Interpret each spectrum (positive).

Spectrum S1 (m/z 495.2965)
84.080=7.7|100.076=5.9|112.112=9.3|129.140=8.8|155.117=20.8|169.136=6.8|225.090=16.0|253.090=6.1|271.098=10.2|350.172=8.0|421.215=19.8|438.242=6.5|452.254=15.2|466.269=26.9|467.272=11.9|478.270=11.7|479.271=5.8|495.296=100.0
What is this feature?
Likely formula C28H38N4O4 ([M+H]+, ion C28H39N4O4+). RT 171 s.
Annotated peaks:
- m/z 84.080 C5H10N+
- m/z 100.076 C5H10NO+
- m/z 112.112 C7H14N+
- m/z 155.117 C8H15N2O+
- m/z 225.090 C15H13O2+
- m/z 350.172 C22H24NO3+
- m/z 421.215 C25H29N2O4+ (loss of C3H10N2)
- m/z 452.254 C26H34N3O4+ (loss of C2H5N)
- m/z 466.269 C27H36N3O4+ (loss of CH3N)
- m/z 478.270 C28H36N3O4+ (loss of NH3)
- m/z 495.296 precursor
Ranked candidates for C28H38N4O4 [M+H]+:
- O=C1CC2NCCCNCCCCN(CCCN1)C(=O)CCc1ccc(O)c(c1)Oc1ccc2cc1 (in silico) (14%)
- O=C1CC2NCCCNCCCCN(CCCN1)C(=O)C(Cc1ccc(O)cc1)c1cc2ccc1O (in silico) (3%)
- something else (83%)

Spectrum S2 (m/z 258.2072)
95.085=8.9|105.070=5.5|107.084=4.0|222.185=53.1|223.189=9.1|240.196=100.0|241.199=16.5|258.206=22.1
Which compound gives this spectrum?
Likely formula C14H27NO3 ([M+H]+, ion C14H28NO3+). RT 178 s.
Annotated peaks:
- m/z 95.085 C7H11+
- m/z 105.070 C8H9+
- m/z 222.185 C14H24NO+ (loss of 2 H2O)
- m/z 240.196 C14H26NO2+ (loss of H2O)
- m/z 258.206 precursor
Ranked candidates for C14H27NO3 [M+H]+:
- CC1NC(CCCCCCCC(=O)O)CCC1O (12%)
- something else (88%)

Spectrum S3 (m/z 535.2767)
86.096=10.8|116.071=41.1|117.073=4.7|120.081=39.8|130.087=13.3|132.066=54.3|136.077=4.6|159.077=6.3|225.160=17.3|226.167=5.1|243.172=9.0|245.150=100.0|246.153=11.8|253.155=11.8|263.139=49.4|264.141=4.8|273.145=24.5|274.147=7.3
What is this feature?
Likely formula C26H38N4O8 ([M+H]+, ion C26H39N4O8+). Likely class: Polypeptides. RT 211 s.
Annotated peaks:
- m/z 86.096 C5H12N+
- m/z 116.071 C5H10NO2+
- m/z 120.081 C8H10N+
- m/z 130.087 C6H12NO2+
- m/z 132.066 C5H10NO3+
- m/z 159.077 C6H11N2O3+
- m/z 225.160 C12H21N2O2+
- m/z 243.172 C12H23N2O3+
- m/z 245.150 C11H21N2O4+
- m/z 253.155 C13H21N2O3+
- m/z 263.139 C14H19N2O3+
- m/z 273.145 C12H21N2O5+

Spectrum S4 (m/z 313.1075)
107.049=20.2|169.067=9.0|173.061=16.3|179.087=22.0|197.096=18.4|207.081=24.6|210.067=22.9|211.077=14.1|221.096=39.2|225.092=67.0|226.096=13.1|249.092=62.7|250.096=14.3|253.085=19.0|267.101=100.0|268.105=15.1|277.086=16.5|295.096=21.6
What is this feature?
Likely formula C18H16O5 ([M+H]+, ion C18H17O5+). RT 223 s.
Annotated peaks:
- m/z 107.049 C7H7O+
- m/z 173.061 C11H9O2+
- m/z 179.087 C14H11+
- m/z 197.096 C14H13O+
- m/z 207.081 C15H11O+
- m/z 211.077 C14H11O2+
- m/z 221.096 C16H13O+ (loss of C2H4O4)
- m/z 225.092 C15H13O2+ (loss of C3H4O3)
- m/z 249.092 C17H13O2+ (loss of CH2O2 + H2O)
- m/z 253.085 C16H13O3+ (loss of C2H4O2)
- m/z 267.101 C17H15O3+ (loss of CH2O2)
- m/z 277.086 C18H13O3+ (loss of 2 H2O)
- m/z 295.096 C18H15O4+ (loss of H2O)

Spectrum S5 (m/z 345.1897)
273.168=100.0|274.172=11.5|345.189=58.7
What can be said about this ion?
Likely formula C15H30O7 ([M+Na]+, ion C15H30NaO7+). RT 228 s.
Ranked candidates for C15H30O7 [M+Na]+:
- CC(O)COC(C)COC(C)COC(C)COCCC(=O)O (22%)
- CC(O)COC(C)COC(C)COC(C)COC(C)C(=O)O (in silico) (12%)
- CCCCOCCOCCOCCOCCOCCC(=O)O (7%)
- something else (59%)

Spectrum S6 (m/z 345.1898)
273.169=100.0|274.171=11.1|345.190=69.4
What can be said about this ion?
Likely formula C15H30O7 ([M+Na]+, ion C15H30NaO7+). RT 229 s.
Ranked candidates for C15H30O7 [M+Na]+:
- CC(O)COC(C)COC(C)COC(C)COCCC(=O)O (22%)
- CC(O)COC(C)COC(C)COC(C)COC(C)C(=O)O (in silico) (12%)
- CCCCOCCOCCOCCOCCOCCC(=O)O (7%)
- something else (59%)

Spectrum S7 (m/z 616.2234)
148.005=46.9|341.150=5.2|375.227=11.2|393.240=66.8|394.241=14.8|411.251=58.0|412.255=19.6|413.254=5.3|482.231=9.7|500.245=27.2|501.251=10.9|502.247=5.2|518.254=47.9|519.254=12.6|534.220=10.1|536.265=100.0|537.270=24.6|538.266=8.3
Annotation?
Likely formula C26H43NO10S2 ([M+Na]+, ion C26H43NNaO10S2+). Likely class: Steroids and steroid derivatives. RT 231 s.
Annotated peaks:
- m/z 148.005 C2H7NNaO3S+
- m/z 518.254 C26H41NNaO6S+ (loss of H2O4S)
- m/z 536.265 C26H43NNaO7S+ (loss of SO3)
- m/z 538.266 C25H41NNaO10+ (loss of CH2S2)
Ranked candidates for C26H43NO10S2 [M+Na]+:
- CC(CCC(=O)NCCS(=O)(=O)O)C1CCC2C3C(=O)CC4CC(OS(=O)(=O)O)CCC4(C)C3CC(O)C12C (in silico) (7%)
- CC(CCC(=O)NCCS(=O)(=O)O)C1CCC2C3C(OS(=O)(=O)O)CC4CC(=O)CCC4(C)C3CC(O)C12C (in silico) (4%)
- something else (89%)

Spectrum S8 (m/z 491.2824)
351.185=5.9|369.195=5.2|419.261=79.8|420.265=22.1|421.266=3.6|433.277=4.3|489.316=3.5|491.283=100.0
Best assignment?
Best formula C26H39FN4O2S as [M+H]+; not identified further. RT 266 s.
Annotated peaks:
- m/z 351.185 C17H27N4O2S+
- m/z 369.195 C22H26FN2O2+
- m/z 433.277 C24H38FN4S+ (loss of C2H2O2)
- m/z 491.283 precursor

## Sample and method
Organism or sample type: Mus musculus
MS platform: maXis
Material: feces
Treatment stage: Post-treatment
Time: day after treatment: d15
Method: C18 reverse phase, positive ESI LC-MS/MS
Treatment: drinking water only (control)
